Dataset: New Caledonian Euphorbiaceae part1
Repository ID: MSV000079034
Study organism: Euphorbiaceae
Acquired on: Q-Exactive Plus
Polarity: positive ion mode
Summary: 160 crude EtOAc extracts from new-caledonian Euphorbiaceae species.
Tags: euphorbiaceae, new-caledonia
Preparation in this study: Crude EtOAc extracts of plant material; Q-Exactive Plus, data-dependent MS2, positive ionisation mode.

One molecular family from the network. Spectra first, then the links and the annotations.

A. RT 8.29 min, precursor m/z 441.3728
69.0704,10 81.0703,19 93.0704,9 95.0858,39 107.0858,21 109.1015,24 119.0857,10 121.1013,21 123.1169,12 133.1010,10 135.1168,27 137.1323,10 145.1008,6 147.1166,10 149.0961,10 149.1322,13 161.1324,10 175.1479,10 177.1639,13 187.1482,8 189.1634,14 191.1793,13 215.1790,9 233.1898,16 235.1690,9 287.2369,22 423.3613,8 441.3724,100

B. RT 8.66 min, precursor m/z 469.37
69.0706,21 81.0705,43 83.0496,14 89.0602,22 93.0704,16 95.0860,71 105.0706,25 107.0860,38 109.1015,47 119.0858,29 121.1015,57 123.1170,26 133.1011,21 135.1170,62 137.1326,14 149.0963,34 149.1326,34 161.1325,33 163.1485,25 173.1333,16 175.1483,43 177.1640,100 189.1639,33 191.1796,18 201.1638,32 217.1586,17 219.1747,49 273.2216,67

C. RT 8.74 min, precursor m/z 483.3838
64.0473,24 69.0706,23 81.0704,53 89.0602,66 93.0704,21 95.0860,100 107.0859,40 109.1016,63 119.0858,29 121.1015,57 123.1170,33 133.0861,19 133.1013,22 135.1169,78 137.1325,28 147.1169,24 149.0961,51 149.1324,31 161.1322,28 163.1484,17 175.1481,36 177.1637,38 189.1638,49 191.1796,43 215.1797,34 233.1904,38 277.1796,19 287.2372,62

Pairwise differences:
B to C: +14.0138, +CH2
A to C: +42.0110, +C2H2O

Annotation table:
B: Level 3: C31H48O3 | [M+H]+ | methyl betulonate or isomer | C=C(C)C1CCC2(C(=O)OC)CCC3(C)C(CCC4C5(C)CCC(=O)C(C)(C)C5CCC43C)C12. Compound class: Lipids and lipid-like molecules > Prenol lipids.
C: Level 3: C32H50O3 | [M+H]+ | CC1(C)C(=O)CCC2(C)C1CCC1(C)C2CCC2C3C(C(=C)C)CCC3(COC(C)=O)CCC21C or isomer The isomer 3beta-Acetoxyfern-9(11)-ene-12-one (CC(=O)OC1CCC2(C)C3=CC(=O)C4(C)C5CCC(C(C)C)C5(C)CCC4(C)C3CCC2C1(C)C) fits about as well. Class: Lipids and lipid-like molecules > Prenol lipids.
A: Level 2: 11-oxo-alpha-amyrin | C30H48O2 | [M+H]+ | CC1CCC2(C)CCC3(C)C(=CC(=O)C4C5(C)CCC(O)C(C)(C)C5CCC43C)C2C1C Could also be 22-Hydoxy-2-hopen-1-one (CC(C)(O)C1CCC2(C)C1CCC1(C)C2CCC2C3(C)C(=O)C=CC(C)(C)C3CCC21C).
